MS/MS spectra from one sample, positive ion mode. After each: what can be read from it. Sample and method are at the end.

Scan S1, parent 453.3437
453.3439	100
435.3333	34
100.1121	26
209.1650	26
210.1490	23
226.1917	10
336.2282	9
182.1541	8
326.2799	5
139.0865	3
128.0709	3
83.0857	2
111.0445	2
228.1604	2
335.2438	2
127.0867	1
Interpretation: Composition C24H45N4O4+; not identified further. Class: Lactams. RT 4.7 min.
Annotated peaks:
- 453.3439 C24H45N4O4+ (precursor)
- 435.3333 C24H43N4O3+
- 336.2282 C18H30N3O3+
- 335.2438 C18H31N4O2+
- 326.2799 C18H36N3O2+
- 228.1604 C12H22NO3+
- 226.1917 C12H24N3O+
- 210.1490 C12H20NO2+
- 209.1650 C12H21N2O+
- 182.1541 C11H20NO+
- 139.0865 C7H11N2O+
- 128.0709 C6H10NO2+
- 127.0867 C6H11N2O+
- 111.0445 C6H7O2+
- 100.1121 C6H14N+
- 83.0857 C6H11+

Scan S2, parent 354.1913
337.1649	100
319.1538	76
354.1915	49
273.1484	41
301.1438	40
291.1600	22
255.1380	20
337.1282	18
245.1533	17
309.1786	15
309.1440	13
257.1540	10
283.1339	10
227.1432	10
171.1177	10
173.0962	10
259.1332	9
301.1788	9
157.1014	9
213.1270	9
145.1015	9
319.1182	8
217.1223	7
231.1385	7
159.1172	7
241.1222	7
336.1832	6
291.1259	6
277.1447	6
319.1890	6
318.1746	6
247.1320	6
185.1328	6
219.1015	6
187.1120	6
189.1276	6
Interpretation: Composition C18H28NO6+; not identified further. RT 4.8 min.
Annotated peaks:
- 354.1915 C18H28NO6+ (precursor)
- 337.1649 C18H25O6+
- 319.1538 C18H23O5+
- 301.1438 C18H21O4+
- 291.1600 C17H23O4+
- 283.1339 C18H19O3+
- 277.1447 C16H21O4+
- 273.1484 C17H21O3+
- 259.1332 C16H19O3+
- 257.1540 C17H21O2+
- 255.1380 C17H19O2+
- 245.1533 C16H21O2+
- 241.1222 C16H17O2+
- 231.1385 C15H19O2+
- 227.1432 C16H19O+
- 219.1015 C13H15O3+
- 217.1223 C14H17O2+
- 213.1270 C15H17O+
- 189.1276 C13H17O+
- 187.1120 C13H15O+
- 185.1328 C14H17+
- 173.0962 C12H13O+
- 171.1177 C13H15+
- 159.1172 C12H15+
- 157.1014 C12H13+
- 145.1015 C11H13+

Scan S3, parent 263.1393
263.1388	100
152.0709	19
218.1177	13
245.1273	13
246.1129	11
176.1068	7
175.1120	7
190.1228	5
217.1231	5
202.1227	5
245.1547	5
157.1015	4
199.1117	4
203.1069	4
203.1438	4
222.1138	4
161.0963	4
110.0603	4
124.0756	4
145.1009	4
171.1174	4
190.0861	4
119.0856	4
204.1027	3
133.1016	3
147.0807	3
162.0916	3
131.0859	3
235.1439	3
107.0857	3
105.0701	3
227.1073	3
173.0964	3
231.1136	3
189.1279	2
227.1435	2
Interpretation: Composition C14H19N2O3+; not identified further. RT 4.8 min.
Annotated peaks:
- 263.1388 C14H19N2O3+ (precursor)
- 246.1129 C14H16NO3+
- 235.1439 C13H19N2O2+
- 231.1136 C13H15N2O2+
- 218.1177 C13H16NO2+
- 204.1027 C12H14NO2+
- 203.1069 C13H15O2+
- 202.1227 C13H16NO+
- 190.1228 C12H16NO+
- 190.0861 C11H12NO2+
- 189.1279 C13H17O+
- 176.1068 C11H14NO+
- 175.1120 C12H15O+
- 173.0964 C12H13O+
- 171.1174 C13H15+
- 162.0916 C10H12NO+
- 161.0963 C11H13O+
- 157.1015 C12H13+
- 152.0709 C8H10NO2+
- 147.0807 C10H11O+
- 145.1009 C11H13+
- 133.1016 C10H13+
- 131.0859 C10H11+
- 124.0756 C7H10NO+
- 119.0856 C9H11+
- 110.0603 C6H8NO+
- 107.0857 C8H11+
- 105.0701 C8H9+

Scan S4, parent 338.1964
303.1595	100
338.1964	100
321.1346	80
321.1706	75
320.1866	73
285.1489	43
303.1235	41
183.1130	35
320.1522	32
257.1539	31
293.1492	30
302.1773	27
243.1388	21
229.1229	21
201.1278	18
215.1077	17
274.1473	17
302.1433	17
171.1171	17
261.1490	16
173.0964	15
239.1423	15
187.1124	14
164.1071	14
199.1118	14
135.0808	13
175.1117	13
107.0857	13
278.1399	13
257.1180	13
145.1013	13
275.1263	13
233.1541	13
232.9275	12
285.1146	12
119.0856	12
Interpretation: Composition C18H28NO5+; not identified further. RT 4.9 min.
Annotated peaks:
- 338.1964 C18H28NO5+ (precursor)
- 321.1706 C18H25O5+
- 320.1866 C18H26NO4+
- 303.1595 C18H23O4+
- 285.1489 C18H21O3+
- 278.1399 C15H20NO4+
- 261.1490 C16H21O3+
- 257.1539 C17H21O2+
- 257.1180 C16H17O3+
- 243.1388 C16H19O2+
- 233.1541 C15H21O2+
- 229.1229 C15H17O2+
- 201.1278 C14H17O+
- 187.1124 C13H15O+
- 175.1117 C12H15O+
- 173.0964 C12H13O+
- 171.1171 C13H15+
- 164.1071 C10H14NO+
- 145.1013 C11H13+
- 135.0808 C9H11O+
- 119.0856 C9H11+
- 107.0857 C8H11+

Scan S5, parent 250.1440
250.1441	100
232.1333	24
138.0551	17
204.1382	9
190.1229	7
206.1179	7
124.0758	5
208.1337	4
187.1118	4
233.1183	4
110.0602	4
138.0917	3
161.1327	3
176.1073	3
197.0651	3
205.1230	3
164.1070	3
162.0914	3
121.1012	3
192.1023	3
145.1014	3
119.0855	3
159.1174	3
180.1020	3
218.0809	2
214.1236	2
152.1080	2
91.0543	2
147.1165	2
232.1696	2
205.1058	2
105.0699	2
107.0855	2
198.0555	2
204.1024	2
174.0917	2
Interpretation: Composition C14H20NO3+; not identified further. RT 4.9 min.
Annotated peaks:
- 250.1441 C14H20NO3+ (precursor)
- 233.1183 C14H17O3+
- 232.1333 C14H18NO2+
- 214.1236 C14H16NO+
- 208.1337 C12H18NO2+
- 206.1179 C12H16NO2+
- 205.1230 C13H17O2+
- 204.1382 C13H18NO+
- 204.1024 C12H14NO2+
- 192.1023 C11H14NO2+
- 190.1229 C12H16NO+
- 187.1118 C13H15O+
- 180.1020 C10H14NO2+
- 176.1073 C11H14NO+
- 174.0917 C11H12NO+
- 164.1070 C10H14NO+
- 162.0914 C10H12NO+
- 161.1327 C12H17+
- 159.1174 C12H15+
- 152.1080 C9H14NO+
- 147.1165 C11H15+
- 145.1014 C11H13+
- 138.0917 C8H12NO+
- 138.0551 C7H8NO2+
- 124.0758 C7H10NO+
- 121.1012 C9H13+
- 119.0855 C9H11+
- 110.0602 C6H8NO+
- 107.0855 C8H11+
- 105.0699 C8H9+
- 91.0543 C7H7+

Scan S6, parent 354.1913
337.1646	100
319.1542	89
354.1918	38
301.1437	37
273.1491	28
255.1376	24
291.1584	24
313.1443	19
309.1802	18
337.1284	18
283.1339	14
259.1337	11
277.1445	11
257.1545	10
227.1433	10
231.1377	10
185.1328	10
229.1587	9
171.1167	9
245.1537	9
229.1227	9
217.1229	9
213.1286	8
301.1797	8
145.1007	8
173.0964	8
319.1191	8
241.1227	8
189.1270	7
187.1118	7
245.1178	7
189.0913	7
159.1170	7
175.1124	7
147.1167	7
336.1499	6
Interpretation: Likely formula C18H24O6 ([M+NH4]+, ion C18H28NO6+). RT 5.0 min.
Annotated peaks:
- 354.1918 C18H28NO6+ (precursor)
- 337.1646 C18H25O6+
- 319.1542 C18H23O5+
- 301.1437 C18H21O4+
- 291.1584 C17H23O4+
- 283.1339 C18H19O3+
- 277.1445 C16H21O4+
- 273.1491 C17H21O3+
- 259.1337 C16H19O3+
- 257.1545 C17H21O2+
- 255.1376 C17H19O2+
- 245.1537 C16H21O2+
- 245.1178 C15H17O3+
- 241.1227 C16H17O2+
- 231.1377 C15H19O2+
- 229.1587 C16H21O+
- 229.1227 C15H17O2+
- 227.1433 C16H19O+
- 217.1229 C14H17O2+
- 213.1286 C15H17O+
- 189.1270 C13H17O+
- 189.0913 C12H13O2+
- 187.1118 C13H15O+
- 185.1328 C14H17+
- 175.1124 C12H15O+
- 173.0964 C12H13O+
- 171.1167 C13H15+
- 159.1170 C12H15+
- 147.1167 C11H15+
- 145.1007 C11H13+

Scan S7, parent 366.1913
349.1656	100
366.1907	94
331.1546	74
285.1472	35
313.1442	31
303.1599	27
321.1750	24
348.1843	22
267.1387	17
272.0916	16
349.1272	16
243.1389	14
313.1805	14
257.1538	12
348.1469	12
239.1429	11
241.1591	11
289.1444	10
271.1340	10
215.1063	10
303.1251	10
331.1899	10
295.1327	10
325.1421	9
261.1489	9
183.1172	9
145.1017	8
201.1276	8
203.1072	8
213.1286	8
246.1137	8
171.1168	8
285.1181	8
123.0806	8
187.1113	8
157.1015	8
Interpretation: Likely formula C19H24O6 ([M+NH4]+, ion C19H28NO6+). RT 5.0 min.
Annotated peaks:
- 366.1907 C19H28NO6+ (precursor)
- 349.1656 C19H25O6+
- 331.1546 C19H23O5+
- 313.1442 C19H21O4+
- 303.1599 C18H23O4+
- 295.1327 C19H19O3+
- 289.1444 C17H21O4+
- 271.1340 C17H19O3+
- 267.1387 C18H19O2+
- 261.1489 C16H21O3+
- 257.1538 C17H21O2+
- 246.1137 C14H16NO3+
- 243.1389 C16H19O2+
- 241.1591 C17H21O+
- 239.1429 C17H19O+
- 215.1063 C14H15O2+
- 213.1286 C15H17O+
- 203.1072 C13H15O2+
- 201.1276 C14H17O+
- 187.1113 C13H15O+
- 183.1172 C14H15+
- 171.1168 C13H15+
- 157.1015 C12H13+
- 145.1017 C11H13+
- 123.0806 C8H11O+

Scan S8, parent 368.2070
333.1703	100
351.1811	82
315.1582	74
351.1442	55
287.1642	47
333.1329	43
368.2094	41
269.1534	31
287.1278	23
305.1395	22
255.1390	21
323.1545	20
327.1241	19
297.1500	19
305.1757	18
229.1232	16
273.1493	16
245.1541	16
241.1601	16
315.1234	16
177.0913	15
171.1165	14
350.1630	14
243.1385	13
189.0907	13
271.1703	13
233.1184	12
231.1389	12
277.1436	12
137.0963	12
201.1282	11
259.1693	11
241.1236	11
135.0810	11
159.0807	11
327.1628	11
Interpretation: Likely formula C19H26O6 ([M+NH4]+, ion C19H30NO6+). RT 5.0 min.
Annotated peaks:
- 368.2094 C19H30NO6+ (precursor)
- 351.1811 C19H27O6+
- 333.1703 C19H25O5+
- 315.1582 C19H23O4+
- 305.1757 C18H25O4+
- 305.1395 C17H21O5+
- 297.1500 C19H21O3+
- 287.1642 C18H23O3+
- 287.1278 C17H19O4+
- 277.1436 C16H21O4+
- 273.1493 C17H21O3+
- 271.1703 C18H23O2+
- 269.1534 C18H21O2+
- 259.1693 C17H23O2+
- 255.1390 C17H19O2+
- 245.1541 C16H21O2+
- 243.1385 C16H19O2+
- 241.1236 C16H17O2+
- 233.1184 C14H17O3+
- 231.1389 C15H19O2+
- 201.1282 C14H17O+
- 189.0907 C12H13O2+
- 177.0913 C11H13O2+
- 171.1165 C13H15+
- 159.0807 C11H11O+
- 137.0963 C9H13O+
- 135.0810 C9H11O+

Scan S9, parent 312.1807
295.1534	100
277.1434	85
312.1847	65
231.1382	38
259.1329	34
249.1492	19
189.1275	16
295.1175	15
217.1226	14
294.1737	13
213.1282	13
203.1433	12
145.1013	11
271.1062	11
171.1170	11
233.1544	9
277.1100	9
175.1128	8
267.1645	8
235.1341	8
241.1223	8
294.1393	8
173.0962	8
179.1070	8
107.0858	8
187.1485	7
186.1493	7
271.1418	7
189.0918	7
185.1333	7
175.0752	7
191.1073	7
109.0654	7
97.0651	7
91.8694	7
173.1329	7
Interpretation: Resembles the [M+NH4]+ spectrum of Ambrosic acid (C=C(C(=O)O)C1CC2(C)C(=O)CCC23OC1CC3C, m/z 282.1700); the precursor differs by +CH2O. Likely C16H22O5, observed as [M+NH4]+. The scaffold is a hypothesis. RT 5.0 min.
Annotated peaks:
- 295.1534 C16H23O5+
- 277.1434 C16H21O4+
- 259.1329 C16H19O3+
- 249.1492 C15H21O3+
- 241.1223 C16H17O2+
- 231.1382 C15H19O2+
- 217.1226 C14H17O2+
- 213.1282 C15H17O+
- 203.1433 C14H19O+
- 191.1073 C12H15O2+
- 189.1275 C13H17O+
- 185.1333 C14H17+
- 179.1070 C11H15O2+
- 175.1128 C12H15O+
- 173.1329 C13H17+
- 145.1013 C11H13+
- 109.0654 C7H9O+
- 107.0858 C8H11+

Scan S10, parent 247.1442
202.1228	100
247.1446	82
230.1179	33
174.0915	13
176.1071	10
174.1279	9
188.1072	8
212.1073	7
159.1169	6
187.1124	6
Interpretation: Composition C14H19N2O2+; not identified further. RT 5.0 min.
Annotated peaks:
- 247.1446 C14H19N2O2+ (precursor)
- 230.1179 C14H16NO2+
- 212.1073 C14H14NO+
- 202.1228 C13H16NO+
- 188.1072 C12H14NO+
- 187.1124 C13H15O+
- 176.1071 C11H14NO+
- 174.1279 C12H16N+
- 174.0915 C11H12NO+
- 159.1169 C12H15+

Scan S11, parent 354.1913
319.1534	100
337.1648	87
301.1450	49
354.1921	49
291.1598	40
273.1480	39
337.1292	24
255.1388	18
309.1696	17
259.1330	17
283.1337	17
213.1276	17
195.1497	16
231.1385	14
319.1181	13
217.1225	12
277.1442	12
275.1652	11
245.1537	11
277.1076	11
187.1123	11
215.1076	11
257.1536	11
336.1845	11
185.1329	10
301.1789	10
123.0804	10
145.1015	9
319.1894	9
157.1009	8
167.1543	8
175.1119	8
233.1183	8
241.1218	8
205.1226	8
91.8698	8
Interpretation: Composition C18H28NO6+; not identified further. RT 5.1 min.
Annotated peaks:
- 354.1921 C18H28NO6+ (precursor)
- 337.1648 C18H25O6+
- 319.1534 C18H23O5+
- 309.1696 C17H25O5+
- 301.1450 C18H21O4+
- 291.1598 C17H23O4+
- 283.1337 C18H19O3+
- 277.1442 C16H21O4+
- 277.1076 C15H17O5+
- 275.1652 C17H23O3+
- 273.1480 C17H21O3+
- 259.1330 C16H19O3+
- 257.1536 C17H21O2+
- 255.1388 C17H19O2+
- 245.1537 C16H21O2+
- 241.1218 C16H17O2+
- 233.1183 C14H17O3+
- 231.1385 C15H19O2+
- 217.1225 C14H17O2+
- 213.1276 C15H17O+
- 205.1226 C13H17O2+
- 187.1123 C13H15O+
- 185.1329 C14H17+
- 175.1119 C12H15O+
- 157.1009 C12H13+
- 145.1015 C11H13+
- 123.0804 C8H11O+

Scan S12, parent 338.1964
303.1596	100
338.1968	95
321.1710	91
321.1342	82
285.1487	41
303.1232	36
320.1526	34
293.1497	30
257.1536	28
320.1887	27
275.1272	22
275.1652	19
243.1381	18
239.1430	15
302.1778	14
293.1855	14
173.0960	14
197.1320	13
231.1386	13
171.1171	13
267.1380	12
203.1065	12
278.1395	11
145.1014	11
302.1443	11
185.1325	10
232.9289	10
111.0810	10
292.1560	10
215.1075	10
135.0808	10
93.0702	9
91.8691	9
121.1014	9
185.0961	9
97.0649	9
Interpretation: Likely formula C18H24O5 ([M+NH4]+, ion C18H28NO5+). RT 5.1 min.
Annotated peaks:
- 338.1968 C18H28NO5+ (precursor)
- 321.1710 C18H25O5+
- 303.1596 C18H23O4+
- 285.1487 C18H21O3+
- 278.1395 C15H20NO4+
- 275.1652 C17H23O3+
- 275.1272 C16H19O4+
- 267.1380 C18H19O2+
- 257.1536 C17H21O2+
- 243.1381 C16H19O2+
- 239.1430 C17H19O+
- 231.1386 C15H19O2+
- 203.1065 C13H15O2+
- 197.1320 C15H17+
- 185.1325 C14H17+
- 185.0961 C13H13O+
- 173.0960 C12H13O+
- 171.1171 C13H15+
- 145.1014 C11H13+
- 135.0808 C9H11O+
- 121.1014 C9H13+
- 111.0810 C7H11O+
- 97.0649 C6H9O+
- 93.0702 C7H9+

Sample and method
Source given for the study: environmental samples
MS platform: Q Exactive
Material: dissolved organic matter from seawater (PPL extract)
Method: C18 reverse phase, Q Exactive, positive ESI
Extract: solid phase extraction (PPL), methanol
Study: Lab ETNP 2017 and 2018
Tags: DOM, marine metabolomes
Repository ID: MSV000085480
